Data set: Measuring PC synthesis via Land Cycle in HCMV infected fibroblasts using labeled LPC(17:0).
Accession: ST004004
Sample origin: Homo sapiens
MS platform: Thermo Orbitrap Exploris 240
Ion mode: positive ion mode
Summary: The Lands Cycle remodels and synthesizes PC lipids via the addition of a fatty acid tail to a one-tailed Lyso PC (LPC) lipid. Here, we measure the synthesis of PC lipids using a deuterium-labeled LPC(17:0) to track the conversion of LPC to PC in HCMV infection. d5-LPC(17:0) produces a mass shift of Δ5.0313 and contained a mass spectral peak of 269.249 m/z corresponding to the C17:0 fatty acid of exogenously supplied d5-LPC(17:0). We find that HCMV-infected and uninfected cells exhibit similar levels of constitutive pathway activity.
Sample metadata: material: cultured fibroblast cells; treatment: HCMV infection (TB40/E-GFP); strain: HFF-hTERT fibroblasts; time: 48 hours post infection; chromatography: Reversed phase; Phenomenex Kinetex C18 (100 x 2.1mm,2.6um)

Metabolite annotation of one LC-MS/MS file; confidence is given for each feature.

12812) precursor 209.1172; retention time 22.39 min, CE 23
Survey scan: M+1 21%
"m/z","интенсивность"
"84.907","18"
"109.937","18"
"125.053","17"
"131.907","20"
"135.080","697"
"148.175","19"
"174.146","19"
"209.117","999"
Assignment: The ion is C12H17O3+.
Annotated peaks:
- 135.080 C9H11O+ (C3H6O2 lost)
- 209.117 C12H17O3+ precursor

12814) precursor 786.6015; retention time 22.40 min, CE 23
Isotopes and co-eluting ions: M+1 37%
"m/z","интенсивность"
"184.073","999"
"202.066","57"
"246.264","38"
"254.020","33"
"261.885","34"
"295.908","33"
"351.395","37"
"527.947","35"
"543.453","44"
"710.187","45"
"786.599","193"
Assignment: PC 36:2, C44H84NO8P, [M+H]+; phosphatidylcholine by its class-specific fragments.
Annotated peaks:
- 184.073 C5H15NO4P+
- 202.066 C15H8N+
- 543.453 C32H64O4P+
- 786.599 C44H85NO8P+ precursor

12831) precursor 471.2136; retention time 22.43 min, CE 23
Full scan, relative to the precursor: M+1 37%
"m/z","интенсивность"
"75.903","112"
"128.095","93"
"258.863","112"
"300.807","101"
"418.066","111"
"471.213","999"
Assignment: Unassigned.

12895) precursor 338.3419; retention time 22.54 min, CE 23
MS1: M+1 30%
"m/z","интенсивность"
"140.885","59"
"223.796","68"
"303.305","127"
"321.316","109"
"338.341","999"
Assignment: The ion is C22H44NO+.
Annotated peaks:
- 303.305 C22H39+ (H2O + NH3 lost)
- 321.316 C22H41O+ (NH3 lost)
- 338.341 C22H44NO+ precursor

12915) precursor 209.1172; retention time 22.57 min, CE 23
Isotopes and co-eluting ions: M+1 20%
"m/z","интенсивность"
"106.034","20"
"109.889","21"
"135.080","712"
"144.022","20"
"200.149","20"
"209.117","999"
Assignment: The ion is C12H17O3+.
Annotated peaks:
- 135.080 C9H11O+ (C3H6O2 lost)
- 209.117 C12H17O3+ precursor

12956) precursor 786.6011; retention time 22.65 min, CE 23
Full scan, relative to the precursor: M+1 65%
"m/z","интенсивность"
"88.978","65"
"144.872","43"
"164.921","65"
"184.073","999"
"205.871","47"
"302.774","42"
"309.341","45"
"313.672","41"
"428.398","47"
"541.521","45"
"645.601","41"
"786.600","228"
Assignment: PC 36:2, C44H84NO8P, [M+H]+; phosphatidylcholine by its class-specific fragments.
Annotated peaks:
- 184.073 C5H15NO4P+
- 786.600 C44H85NO8P+ precursor

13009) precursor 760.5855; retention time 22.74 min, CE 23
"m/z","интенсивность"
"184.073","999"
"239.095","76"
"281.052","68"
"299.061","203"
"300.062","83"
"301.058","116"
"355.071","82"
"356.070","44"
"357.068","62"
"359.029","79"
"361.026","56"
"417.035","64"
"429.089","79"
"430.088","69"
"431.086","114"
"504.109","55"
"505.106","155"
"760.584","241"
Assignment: Ion C42H83NO8P+, likely [M+H]+ of C42H82NO8P; structure open. Class: Glycerophospholipids.
Annotated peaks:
- 184.073 C5H15NO4P+
- 760.584 C42H83NO8P+ precursor

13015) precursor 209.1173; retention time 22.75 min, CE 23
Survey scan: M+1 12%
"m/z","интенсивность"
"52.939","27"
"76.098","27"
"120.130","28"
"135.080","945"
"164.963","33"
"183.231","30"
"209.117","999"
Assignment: The ion is C12H17O3+.
Annotated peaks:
- 135.080 C9H11O+ (C3H6O2 lost)
- 209.117 C12H17O3+ precursor
